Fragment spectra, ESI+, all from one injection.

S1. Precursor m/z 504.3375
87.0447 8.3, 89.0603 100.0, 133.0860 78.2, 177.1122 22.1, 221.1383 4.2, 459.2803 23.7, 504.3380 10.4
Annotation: Likely formula C22H46O11 ([M+NH4]+, ion C22H50NO11+). Likely class: Organooxygen compounds. Retention time: 240 s.
Candidates for C22H46O11 [M+NH4]+, with the chance of each: CCOCCOCCOCCOCCOCCOCCOCCOCCOCCOCCO: 62%; OCCOCCOCCOCCOCCCCOCCOCCOCCOCCOCCO: 3%; none of these: 35%
Fragment ions: m/z 87.0447 C4H7O2+; m/z 89.0603 C4H9O2+; m/z 133.0860 C6H13O3+; m/z 177.1122 C8H17O4+; m/z 221.1383 C10H21O5+; m/z 459.2803 C20H43O11+ loss of C2H7N; m/z 504.3380 C22H50NO11+ precursor

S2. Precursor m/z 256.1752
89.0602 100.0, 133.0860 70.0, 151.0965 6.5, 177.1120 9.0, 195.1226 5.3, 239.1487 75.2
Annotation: Best structure, with high confidence: pentaethylene glycol, OCCOCCOCCOCCOCCO (C10H22O6, [M+NH4]+). Likely class: Organooxygen compounds. Retention time: 141 s.
Candidates for C10H22O6 [M+NH4]+, with the chance of each: pentaethylene glycol, OCCOCCOCCOCCOCCO: 91%; none of these: 9%
Fragment ions: m/z 89.0602 C4H9O2+ loss of C6H17NO4; m/z 133.0860 C6H13O3+ loss of C4H13NO3; m/z 151.0965 C6H15O4+ loss of C4H11NO2; m/z 177.1120 C8H17O4+ loss of C2H9NO2; m/z 195.1226 C8H19O5+ loss of C2H7NO; m/z 239.1487 C10H23O6+ loss of NH3

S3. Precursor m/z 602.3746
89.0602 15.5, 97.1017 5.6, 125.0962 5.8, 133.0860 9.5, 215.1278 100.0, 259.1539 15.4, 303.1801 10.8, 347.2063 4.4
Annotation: Likely formula C27H52O13 ([M+NH4]+, ion C27H56NO13+). Retention time: 404 s.
Candidates for C27H52O13 [M+NH4]+, with the chance of each: O=C(O)CCCCCCCC(=O)OCCOCCOCCOCCOCCOCCOCCOCCOCCO (in silico): 15%; O=C(CCCCCCCC(=O)OCCOCCOCCOCCOCCO)OCCOCCOCCOCCO (in silico): 7%; none of these: 78%
Fragment ions: m/z 89.0602 C4H9O2+; m/z 97.1017 C7H13+; m/z 125.0962 C8H13O+; m/z 133.0860 C6H13O3+; m/z 215.1278 C11H19O4+; m/z 259.1539 C13H23O5+; m/z 303.1801 C15H27O6+

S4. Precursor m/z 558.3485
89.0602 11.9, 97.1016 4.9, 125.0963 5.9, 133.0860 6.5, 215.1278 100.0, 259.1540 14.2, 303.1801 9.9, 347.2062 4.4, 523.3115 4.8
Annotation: Likely formula C25H48O12 ([M+NH4]+, ion C25H52NO12+). Retention time: 399 s.
Candidates for C25H48O12 [M+NH4]+, with the chance of each: O=C(O)CCCCCCCC(=O)OCCOCCOCCOCCOCCOCCOCCOCCO (in silico): 13%; O=C(CCCCCCCC(=O)OCCOCCOCCOCCO)OCCOCCOCCOCCO (in silico): 9%; none of these: 78%
Fragment ions: m/z 89.0602 C4H9O2+; m/z 97.1016 C7H13+; m/z 125.0963 C8H13O+; m/z 133.0860 C6H13O3+; m/z 215.1278 C11H19O4+; m/z 259.1540 C13H23O5+; m/z 303.1801 C15H27O6+; m/z 523.3115 C25H47O11+ loss of H2O + NH3

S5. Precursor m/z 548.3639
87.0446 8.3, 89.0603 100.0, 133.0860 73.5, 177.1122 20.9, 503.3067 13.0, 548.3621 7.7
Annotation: Likely formula C24H50O12 ([M+NH4]+, ion C24H54NO12+). Likely class: Organooxygen compounds. Retention time: 252 s.
Candidates for C24H50O12 [M+NH4]+, with the chance of each: CCOCCOCCOCCOCCOCCOCCOCCOCCOCCOCCOCCO (in silico): 13%; none of these: 87%
Fragment ions: m/z 87.0446 C4H7O2+; m/z 89.0603 C4H9O2+; m/z 133.0860 C6H13O3+; m/z 177.1122 C8H17O4+; m/z 503.3067 C22H47O12+ loss of C2H7N; m/z 548.3621 C24H54NO12+ precursor

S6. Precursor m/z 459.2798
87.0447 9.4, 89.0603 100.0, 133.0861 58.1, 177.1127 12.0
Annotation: Best structure, with high confidence: decaethylene glycol, OCCOCCOCCOCCOCCOCCOCCOCCOCCOCCO (C20H42O11, [M+H]+). Likely class: Organooxygen compounds. Retention time: 244 s.
Candidates for C20H42O11 [M+H]+, with the chance of each: decaethylene glycol, OCCOCCOCCOCCOCCOCCOCCOCCOCCOCCO: 91%; none of these: 9%
Fragment ions: m/z 87.0447 C4H7O2+; m/z 89.0603 C4H9O2+; m/z 133.0861 C6H13O3+; m/z 177.1127 C8H17O4+

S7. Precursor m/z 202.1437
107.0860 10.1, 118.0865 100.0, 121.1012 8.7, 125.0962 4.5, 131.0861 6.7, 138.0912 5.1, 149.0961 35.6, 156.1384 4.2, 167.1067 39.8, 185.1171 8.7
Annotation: Likely formula C10H19NO3 ([M+H]+, ion C10H20NO3+). Likely class: Carboxylic acids and derivatives. Retention time: 291 s.
Fragment ions: m/z 107.0860 C8H11+ loss of C2H9NO3; m/z 118.0865 C5H12NO2+ loss of C5H8O; m/z 121.1012 C9H13+ loss of CH7NO3; m/z 125.0962 C8H13O+ loss of C2H7NO2; m/z 131.0861 C10H11+ loss of H9NO3; m/z 138.0912 C8H12NO+ loss of C2H8O2; m/z 149.0961 C10H13O+ loss of 2 H2O + NH3; m/z 156.1384 C9H18NO+ loss of CH2O2; m/z 167.1067 C10H15O2+ loss of H2O + NH3; m/z 185.1171 C10H17O3+ loss of NH3

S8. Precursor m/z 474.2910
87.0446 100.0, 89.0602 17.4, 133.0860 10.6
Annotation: Likely formula C20H40O11 ([M+NH4]+, ion C20H44NO11+). Likely class: Organooxygen compounds. Retention time: 280 s.
Candidates for C20H40O11 [M+NH4]+, with the chance of each: CC(=O)OCCOCCOCCOCCOCCOCCOCCOCCOCCO (in silico): 23%; none of these: 77%
Fragment ions: m/z 87.0446 C4H7O2+; m/z 89.0602 C4H9O2+; m/z 133.0860 C6H13O3+

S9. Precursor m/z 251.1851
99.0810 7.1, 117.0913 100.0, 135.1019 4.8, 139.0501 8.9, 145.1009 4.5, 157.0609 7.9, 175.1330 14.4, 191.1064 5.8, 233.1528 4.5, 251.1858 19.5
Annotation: Likely formula C12H26O5 ([M+H]+, ion C12H27O5+). Likely class: Organooxygen compounds. Retention time: 267 s.
Candidates for C12H26O5 [M+H]+, with the chance of each: Tetrapropylene glycol, CC(O)COC(C)COC(C)COC(C)CO: 16%; 3-[3-[3-(3-hydroxypropoxy)propoxy]propoxy]propan-1-ol, OCCCOCCCOCCCOCCCO: 7%; CC(O)COC(C)COCC(C)OCC(C)O: 6%; CC(O)COCC(C)OC(C)COCC(C)O: 4%; none of these: 67%
Fragment ions: m/z 99.0810 C6H11O+ loss of C6H16O4; m/z 117.0913 C6H13O2+ loss of C6H14O3; m/z 135.1019 C6H15O3+ loss of C6H12O2; m/z 175.1330 C9H19O3+ loss of C3H8O2; m/z 251.1858 C12H27O5+ precursor

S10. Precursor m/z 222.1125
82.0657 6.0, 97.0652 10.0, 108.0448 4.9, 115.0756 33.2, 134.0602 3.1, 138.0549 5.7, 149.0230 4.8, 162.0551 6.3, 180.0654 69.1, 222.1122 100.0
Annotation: Likely formula C12H15NO3 ([M+H]+, ion C12H16NO3+). Retention time: 264 s.
Fragment ions: m/z 82.0657 C5H8N+ loss of C7H8O3; m/z 97.0652 C6H9O+ loss of C6H7NO2; m/z 108.0448 C6H6NO+ loss of C6H10O2; m/z 115.0756 C6H11O2+ loss of C6H5NO; m/z 134.0602 C8H8NO+ loss of C4H8O2; m/z 138.0549 C7H8NO2+ loss of C5H8O; m/z 149.0230 C8H5O3+ loss of C4H11N; m/z 162.0551 C9H8NO2+ loss of C3H8O; m/z 180.0654 C9H10NO3+ loss of C3H6; m/z 222.1122 C12H16NO3+ precursor

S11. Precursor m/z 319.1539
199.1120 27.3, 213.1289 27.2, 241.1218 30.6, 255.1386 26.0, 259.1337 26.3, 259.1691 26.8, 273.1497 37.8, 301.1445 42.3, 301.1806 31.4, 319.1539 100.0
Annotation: The ion is C18H23O5+. Retention time: 104 s.
Fragment ions: m/z 199.1120 C14H15O+ loss of C4H8O4; m/z 213.1289 C15H17O+ loss of C3H6O4; m/z 255.1386 C17H19O2+ loss of CH2O2 + H2O; m/z 259.1337 C16H19O3+ loss of C2H4O2; m/z 273.1497 C17H21O3+ loss of CH2O2; m/z 301.1445 C18H21O4+ loss of H2O; m/z 319.1539 C18H23O5+ precursor

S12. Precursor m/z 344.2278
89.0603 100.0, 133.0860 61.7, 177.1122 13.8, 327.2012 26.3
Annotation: Best structure, with high confidence: heptaethylene glycol, OCCOCCOCCOCCOCCOCCOCCO (C14H30O8, [M+NH4]+). Likely class: Organooxygen compounds. Retention time: 189 s.
Candidates for C14H30O8 [M+NH4]+, with the chance of each: heptaethylene glycol, OCCOCCOCCOCCOCCOCCOCCO: 96%; none of these: 4%
Fragment ions: m/z 89.0603 C4H9O2+; m/z 133.0860 C6H13O3+; m/z 177.1122 C8H17O4+ loss of C6H17NO4; m/z 327.2012 C14H31O8+ loss of NH3

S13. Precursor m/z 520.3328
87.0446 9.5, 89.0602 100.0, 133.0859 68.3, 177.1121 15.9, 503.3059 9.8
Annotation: Neutral formula C22H46O12 ([M+NH4]+); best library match undecaethylene glycol, SMILES OCCOCCOCCOCCOCCOCCOCCOCCOCCOCCOCCO. Compound class: Organic oxygen compounds > Organooxygen compounds. Retention time: 255 s.
Fragment ions: m/z 87.0446 C4H7O2+; m/z 89.0602 C4H9O2+; m/z 133.0859 C6H13O3+; m/z 177.1121 C8H17O4+; m/z 503.3059 C22H47O12+ loss of NH3

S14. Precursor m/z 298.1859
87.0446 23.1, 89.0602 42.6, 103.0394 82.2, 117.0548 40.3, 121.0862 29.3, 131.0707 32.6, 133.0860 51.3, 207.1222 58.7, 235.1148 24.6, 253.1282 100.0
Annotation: Likely formula C12H24O7 ([M+NH4]+, ion C12H28NO7+). Likely class: Carboxylic acids and derivatives. Retention time: 145 s.
Candidates for C12H24O7 [M+NH4]+, with the chance of each: CCOC(=O)COCCOCCOCCOCCO: 48%; none of these: 52%
Fragment ions: m/z 87.0446 C4H7O2+; m/z 89.0602 C4H9O2+; m/z 103.0394 C4H7O3+ loss of C8H21NO4; m/z 117.0548 C5H9O3+ loss of C7H19NO4; m/z 121.0862 C5H13O3+ loss of C7H15NO4; m/z 131.0707 C6H11O3+ loss of C6H17NO4; m/z 133.0860 C6H13O3+ loss of C6H15NO4; m/z 207.1222 C9H19O5+ loss of C3H9NO2; m/z 253.1282 C10H21O7+ loss of C2H7N

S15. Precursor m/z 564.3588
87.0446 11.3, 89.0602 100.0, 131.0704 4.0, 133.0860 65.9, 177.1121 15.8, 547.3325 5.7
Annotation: C24H50O13, seen as [M+NH4]+. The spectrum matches dodecaethylene glycol, OCCOCCOCCOCCOCCOCCOCCOCCOCCOCCOCCOCCO (MSI level 2). Compound class: Organic oxygen compounds > Organooxygen compounds. Retention time: 263 s.
Fragment ions: m/z 87.0446 C4H7O2+; m/z 89.0602 C4H9O2+; m/z 131.0704 C6H11O3+; m/z 133.0860 C6H13O3+; m/z 177.1121 C8H17O4+; m/z 547.3325 C24H51O13+ loss of NH3

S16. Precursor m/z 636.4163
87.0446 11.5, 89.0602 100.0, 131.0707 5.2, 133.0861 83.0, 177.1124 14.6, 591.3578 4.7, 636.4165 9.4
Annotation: Likely formula C28H58O14 ([M+NH4]+, ion C28H62NO14+). Likely class: Organooxygen compounds. Retention time: 273 s.
Candidates for C28H58O14 [M+NH4]+, with the chance of each: CCOCCOCCOCCOCCOCCOCCOCCOCCOCCOCCOCCOCCOCCO: 19%; OCCOCCOCCOCCOCCOCCOCCCCOCCOCCOCCOCCOCCOCCO (in silico): 13%; none of these: 68%
Fragment ions: m/z 87.0446 C4H7O2+; m/z 89.0602 C4H9O2+; m/z 131.0707 C6H11O3+; m/z 133.0861 C6H13O3+; m/z 177.1124 C8H17O4+; m/z 636.4165 C28H62NO14+ precursor

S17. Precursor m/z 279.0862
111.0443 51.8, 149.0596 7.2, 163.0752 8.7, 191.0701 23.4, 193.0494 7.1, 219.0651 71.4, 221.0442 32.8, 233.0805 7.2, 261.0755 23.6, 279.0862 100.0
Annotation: The ion is C14H15O6+. Retention time: 180 s.
Fragment ions: m/z 111.0443 C6H7O2+ loss of C8H8O4; m/z 149.0596 C9H9O2+ loss of C5H6O4; m/z 163.0752 C10H11O2+ loss of C4H4O4; m/z 191.0701 C11H11O3+ loss of C3H4O3; m/z 193.0494 C10H9O4+ loss of C4H6O2; m/z 219.0651 C12H11O4+ loss of C2H4O2; m/z 221.0442 C11H9O5+ loss of C3H6O; m/z 233.0805 C13H13O4+ loss of CH2O2; m/z 261.0755 C14H13O5+ loss of H2O; m/z 279.0862 C14H15O6+ precursor

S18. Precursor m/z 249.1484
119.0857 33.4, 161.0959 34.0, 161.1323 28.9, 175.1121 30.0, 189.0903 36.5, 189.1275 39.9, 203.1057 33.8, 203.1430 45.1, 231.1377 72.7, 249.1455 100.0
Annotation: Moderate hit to parthenolide, C=C1C(=O)OC2C1CCC(C)=CCCC1(C)OC21; C15H20O3 as [M+H]+. The formula is firmer than the structure. The isomer Damsin (C=C1C(=O)OC2C1CCC(C)C1CCC(=O)C12C) fits about as well. Belongs to Prenol lipids. Retention time: 139 s.
Fragment ions: m/z 119.0857 C9H11+ loss of C6H10O3; m/z 161.0959 C11H13O+ loss of C4H8O2; m/z 161.1323 C12H17+ loss of C3H4O3; m/z 175.1121 C12H15O+ loss of C3H6O2; m/z 189.1275 C13H17O+ loss of C2H4O2; m/z 203.1430 C14H19O+ loss of CH2O2; m/z 231.1377 C15H19O2+ loss of H2O

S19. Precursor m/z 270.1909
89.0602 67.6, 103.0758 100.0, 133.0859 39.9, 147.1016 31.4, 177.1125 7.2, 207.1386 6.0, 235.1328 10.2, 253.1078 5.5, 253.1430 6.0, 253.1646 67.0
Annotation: Best structure, with high confidence: 2,5,8,11,14-Pentaoxahexadecan-16-ol, COCCOCCOCCOCCOCCO (C11H24O6, [M+NH4]+). Likely class: Organooxygen compounds. Retention time: 198 s.
Candidates for C11H24O6 [M+NH4]+, with the chance of each: 2,5,8,11,14-Pentaoxahexadecan-16-ol, COCCOCCOCCOCCOCCO: 93%; none of these: 7%
Fragment ions: m/z 89.0602 C4H9O2+ loss of C7H19NO4; m/z 103.0758 C5H11O2+ loss of C6H17NO4; m/z 133.0859 C6H13O3+ loss of C5H15NO3; m/z 147.1016 C7H15O3+ loss of C4H13NO3; m/z 177.1125 C8H17O4+ loss of C3H11NO2; m/z 253.1646 C11H25O6+ loss of NH3

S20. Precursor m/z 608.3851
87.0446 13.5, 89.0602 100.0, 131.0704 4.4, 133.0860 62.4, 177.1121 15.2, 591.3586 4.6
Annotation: [M+NH4]+ of C26H54O14. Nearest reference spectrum HO-PEG13-OH, C(COCCOCCOCCOCCOCCO)OCCOCCOCCOCCOCCOCCOCCO; the fit is partial, so an isomer is as likely. Retention time: 272 s.
Fragment ions: m/z 87.0446 C4H7O2+; m/z 89.0602 C4H9O2+; m/z 133.0860 C6H13O3+; m/z 177.1121 C8H17O4+

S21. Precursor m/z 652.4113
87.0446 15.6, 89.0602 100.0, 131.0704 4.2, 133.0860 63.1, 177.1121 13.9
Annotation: Level 3: C28H58O15 | [M+NH4]+ | HO-PEG14-OH or isomer | OCCOCCOCCOCCOCCOCCOCCOCCOCCOCCOCCOCCOCCOCCO. Retention time: 281 s.
Fragment ions: m/z 87.0446 C4H7O2+; m/z 89.0602 C4H9O2+; m/z 131.0704 C6H11O3+; m/z 133.0860 C6H13O3+; m/z 177.1121 C8H17O4+

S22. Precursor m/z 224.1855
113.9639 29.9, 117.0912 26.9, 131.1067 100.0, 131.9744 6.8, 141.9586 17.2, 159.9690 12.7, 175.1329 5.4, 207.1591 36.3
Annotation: Likely formula C10H22O4 ([M+NH4]+, ion C10H26NO4+). Likely class: Organooxygen compounds. Retention time: 265 s.
Candidates for C10H22O4 [M+NH4]+, with the chance of each: COCC(C)OCC(C)OCC(C)O: 14%; 3-[3-(3-methoxypropoxy)propoxy]propan-1-ol, COCCCOCCCOCCCO: 5%; none of these: 81%
Fragment ions: m/z 117.0912 C6H13O2+ loss of C4H13NO2; m/z 131.1067 C7H15O2+ loss of C3H11NO2; m/z 175.1329 C9H19O3+ loss of CH7NO; m/z 207.1591 C10H23O4+ loss of NH3

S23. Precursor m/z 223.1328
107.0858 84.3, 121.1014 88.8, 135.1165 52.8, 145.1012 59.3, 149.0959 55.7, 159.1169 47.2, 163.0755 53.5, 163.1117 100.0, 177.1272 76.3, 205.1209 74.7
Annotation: The ion is C13H19O3+. Retention time: 118 s.
Fragment ions: m/z 107.0858 C8H11+ loss of C5H8O3; m/z 121.1014 C9H13+ loss of C4H6O3; m/z 135.1165 C10H15+ loss of C3H4O3; m/z 145.1012 C11H13+ loss of C2H6O3; m/z 149.0959 C10H13O+ loss of C3H6O2; m/z 159.1169 C12H15+ loss of CH2O2 + H2O; m/z 163.0755 C10H11O2+ loss of C3H8O; m/z 163.1117 C11H15O+ loss of C2H4O2; m/z 177.1272 C12H17O+ loss of CH2O2

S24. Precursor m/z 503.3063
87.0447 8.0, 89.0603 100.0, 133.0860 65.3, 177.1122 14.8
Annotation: undecaethylene glycol, C22H46O12, [M+H]+, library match (level 2). SMILES OCCOCCOCCOCCOCCOCCOCCOCCOCCOCCOCCO. Class: Organic oxygen compounds / Organooxygen compounds. Retention time: 253 s.
Fragment ions: m/z 87.0447 C4H7O2+; m/z 89.0603 C4H9O2+; m/z 133.0860 C6H13O3+; m/z 177.1122 C8H17O4+

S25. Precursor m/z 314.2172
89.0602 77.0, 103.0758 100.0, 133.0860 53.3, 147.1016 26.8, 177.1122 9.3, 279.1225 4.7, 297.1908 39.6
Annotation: Likely formula C13H28O7 ([M+NH4]+, ion C13H32NO7+). Retention time: 213 s.
Candidates for C13H28O7 [M+NH4]+, with the chance of each: hexaethylene glycol monomethyl ether, COCCOCCOCCOCCOCCOCCO: 46%; none of these: 54%
Fragment ions: m/z 89.0602 C4H9O2+; m/z 103.0758 C5H11O2+; m/z 133.0860 C6H13O3+ loss of C7H19NO4; m/z 147.1016 C7H15O3+ loss of C6H17NO4; m/z 297.1908 C13H29O7+ loss of NH3

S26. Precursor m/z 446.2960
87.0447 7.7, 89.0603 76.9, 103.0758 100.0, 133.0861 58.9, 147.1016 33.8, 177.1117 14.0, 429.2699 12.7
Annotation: Likely formula C19H40O10 ([M+NH4]+, ion C19H44NO10+). Likely class: Organooxygen compounds. Retention time: 264 s.
Candidates for C19H40O10 [M+NH4]+, with the chance of each: nonaethylene glycol monomethyl ether, COCCOCCOCCOCCOCCOCCOCCOCCOCCO: 50%; none of these: 50%
Fragment ions: m/z 87.0447 C4H7O2+; m/z 89.0603 C4H9O2+; m/z 103.0758 C5H11O2+; m/z 133.0861 C6H13O3+; m/z 147.1016 C7H15O3+; m/z 177.1117 C8H17O4+; m/z 429.2699 C19H41O10+ loss of NH3

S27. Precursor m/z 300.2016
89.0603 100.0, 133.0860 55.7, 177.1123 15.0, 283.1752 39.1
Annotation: Best structure, with high confidence: Hexaethylene glycol, OCCOCCOCCOCCOCCOCCO (C12H26O7, [M+NH4]+). Likely class: Organooxygen compounds. Retention time: 166 s.
Candidates for C12H26O7 [M+NH4]+, with the chance of each: Hexaethylene glycol, OCCOCCOCCOCCOCCOCCO: 95%; none of these: 5%
Fragment ions: m/z 89.0603 C4H9O2+; m/z 133.0860 C6H13O3+ loss of C6H17NO4; m/z 283.1752 C12H27O7+ loss of NH3

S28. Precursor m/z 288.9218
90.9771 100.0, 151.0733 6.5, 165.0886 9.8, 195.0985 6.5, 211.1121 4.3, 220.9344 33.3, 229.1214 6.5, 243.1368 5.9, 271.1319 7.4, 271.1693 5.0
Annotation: No annotation. Retention time: 204 s.

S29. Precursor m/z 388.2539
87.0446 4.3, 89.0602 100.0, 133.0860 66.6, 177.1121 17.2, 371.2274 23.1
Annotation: Best structure, with high confidence: Octaethylene glycol, OCCOCCOCCOCCOCCOCCOCCOCCO (C16H34O9, [M+NH4]+). Likely class: Organooxygen compounds. Retention time: 211 s.
Candidates for C16H34O9 [M+NH4]+, with the chance of each: Octaethylene glycol, OCCOCCOCCOCCOCCOCCOCCOCCO: 91%; none of these: 9%
Fragment ions: m/z 87.0446 C4H7O2+; m/z 89.0602 C4H9O2+; m/z 133.0860 C6H13O3+; m/z 177.1121 C8H17O4+; m/z 371.2274 C16H35O9+ loss of NH3

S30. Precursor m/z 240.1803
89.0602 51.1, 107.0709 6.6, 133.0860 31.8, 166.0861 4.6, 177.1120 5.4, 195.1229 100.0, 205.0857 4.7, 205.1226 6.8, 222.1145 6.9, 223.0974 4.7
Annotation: Likely formula C10H22O5 ([M+NH4]+, ion C10H26NO5+). Likely class: Organooxygen compounds. Retention time: 109 s.
Candidates for C10H22O5 [M+NH4]+, with the chance of each: 3,6,9,12-Tetraoxatetradecan-1-ol, CCOCCOCCOCCOCCO: 43%; none of these: 57%
Fragment ions: m/z 89.0602 C4H9O2+ loss of C6H17NO3; m/z 107.0709 C4H11O3+ loss of C6H15NO2; m/z 177.1120 C8H17O4+ loss of C2H9NO; m/z 195.1229 C8H19O5+ loss of C2H7N

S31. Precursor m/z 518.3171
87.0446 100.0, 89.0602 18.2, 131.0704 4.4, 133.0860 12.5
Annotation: Likely formula C22H44O12 ([M+NH4]+, ion C22H48NO12+). Likely class: Carboxylic acids and derivatives. Retention time: 292 s.
Candidates for C22H44O12 [M+NH4]+, with the chance of each: CC(=O)OCCOCCOCCOCCOCCOCCOCCOCCOCCOCCO (in silico): 21%; COC(=O)CCOCCOCCOCCOCCOCCOCCOCCOCCOCCO: 3%; none of these: 76%
Fragment ions: m/z 87.0446 C4H7O2+; m/z 89.0602 C4H9O2+; m/z 131.0704 C6H11O3+; m/z 133.0860 C6H13O3+

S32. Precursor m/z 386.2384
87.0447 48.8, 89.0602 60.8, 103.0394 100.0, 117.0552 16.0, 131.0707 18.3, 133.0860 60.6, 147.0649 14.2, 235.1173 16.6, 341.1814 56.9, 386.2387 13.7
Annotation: Likely formula C16H32O9 ([M+NH4]+, ion C16H36NO9+). Retention time: 197 s.
Candidates for C16H32O9 [M+NH4]+, with the chance of each: CCOC(=O)COCCOCCOCCOCCOCCOCCO: 14%; none of these: 86%
Fragment ions: m/z 87.0447 C4H7O2+; m/z 89.0602 C4H9O2+; m/z 103.0394 C4H7O3+; m/z 117.0552 C5H9O3+; m/z 131.0707 C6H11O3+; m/z 133.0860 C6H13O3+; m/z 147.0649 C6H11O4+; m/z 341.1814 C14H29O9+ loss of C2H7N; m/z 386.2387 C16H36NO9+ precursor

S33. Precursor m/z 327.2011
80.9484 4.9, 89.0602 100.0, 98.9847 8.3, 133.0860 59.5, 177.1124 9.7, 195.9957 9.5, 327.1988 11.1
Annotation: The ion is C14H31O8+. Likely class: Organooxygen compounds. Retention time: 203 s.
Fragment ions: m/z 89.0602 C4H9O2+; m/z 133.0860 C6H13O3+ loss of C8H18O5; m/z 177.1124 C8H17O4+ loss of C6H14O4; m/z 327.1988 C14H31O8+ precursor

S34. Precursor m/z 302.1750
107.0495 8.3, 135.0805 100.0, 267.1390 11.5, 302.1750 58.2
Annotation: The ion is C18H24NO3+. Likely class: Benzene and substituted derivatives. Retention time: 350 s.
Fragment ions: m/z 107.0495 C7H7O+ loss of C11H17NO2; m/z 135.0805 C9H11O+ loss of C9H13NO2; m/z 267.1390 C18H19O2+ loss of H2O + NH3; m/z 302.1750 C18H24NO3+ precursor

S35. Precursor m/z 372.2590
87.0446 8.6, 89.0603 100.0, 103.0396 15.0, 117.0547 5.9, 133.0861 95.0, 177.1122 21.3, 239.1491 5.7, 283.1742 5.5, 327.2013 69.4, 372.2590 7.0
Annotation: Likely formula C16H34O8 ([M+NH4]+, ion C16H38NO8+). Likely class: Organooxygen compounds. Retention time: 201 s.
Candidates for C16H34O8 [M+NH4]+, with the chance of each: CCOCCOCCOCCOCCOCCOCCOCCO: 20%; none of these: 80%
Fragment ions: m/z 87.0446 C4H7O2+; m/z 89.0603 C4H9O2+; m/z 103.0396 C4H7O3+; m/z 117.0547 C5H9O3+; m/z 133.0861 C6H13O3+; m/z 177.1122 C8H17O4+ loss of C8H21NO4; m/z 239.1491 C10H23O6+ loss of C6H15NO2; m/z 327.2013 C14H31O8+ loss of C2H7N; m/z 372.2590 C16H38NO8+ precursor

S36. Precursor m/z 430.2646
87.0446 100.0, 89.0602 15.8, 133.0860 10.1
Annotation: Likely formula C18H36O10 ([M+NH4]+, ion C18H40NO10+). Retention time: 268 s.
Candidates for C18H36O10 [M+NH4]+, with the chance of each: CC(=O)OCCOCCOCCOCCOCCOCCOCCOCCO (in silico): 19%; OCCOCCOCCOC=COCCOCCOCCOCCOCCO: 4%; none of these: 77%
Fragment ions: m/z 87.0446 C4H7O2+; m/z 89.0602 C4H9O2+; m/z 133.0860 C6H13O3+

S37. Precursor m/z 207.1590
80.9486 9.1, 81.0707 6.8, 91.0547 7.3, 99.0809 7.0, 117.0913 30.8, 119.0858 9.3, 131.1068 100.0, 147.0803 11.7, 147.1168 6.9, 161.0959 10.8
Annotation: Likely formula C10H22O4 ([M+H]+, ion C10H23O4+). Likely class: Organooxygen compounds. Retention time: 265 s.
Fragment ions: m/z 81.0707 C6H9+ loss of C4H14O4; m/z 91.0547 C7H7+ loss of C3H16O4; m/z 99.0809 C6H11O+ loss of C4H12O3; m/z 117.0913 C6H13O2+ loss of C4H10O2; m/z 119.0858 C9H11+ loss of CH12O4; m/z 131.1068 C7H15O2+ loss of C3H8O2

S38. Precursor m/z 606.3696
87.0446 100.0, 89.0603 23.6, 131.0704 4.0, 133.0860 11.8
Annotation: Likely formula C26H52O14 ([M+NH4]+, ion C26H56NO14+). Likely class: Carboxylic acids and derivatives. Retention time: 312 s.
Candidates for C26H52O14 [M+NH4]+, with the chance of each: CC(=O)OCCOCCOCCOCCOCCOCCOCCOCCOCCOCCOCCOCCO (in silico): 23%; none of these: 77%
Fragment ions: m/z 87.0446 C4H7O2+; m/z 89.0603 C4H9O2+; m/z 131.0704 C6H11O3+; m/z 133.0860 C6H13O3+

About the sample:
Source given for the study: environmental samples
Acquired on: Q Exactive
Preparation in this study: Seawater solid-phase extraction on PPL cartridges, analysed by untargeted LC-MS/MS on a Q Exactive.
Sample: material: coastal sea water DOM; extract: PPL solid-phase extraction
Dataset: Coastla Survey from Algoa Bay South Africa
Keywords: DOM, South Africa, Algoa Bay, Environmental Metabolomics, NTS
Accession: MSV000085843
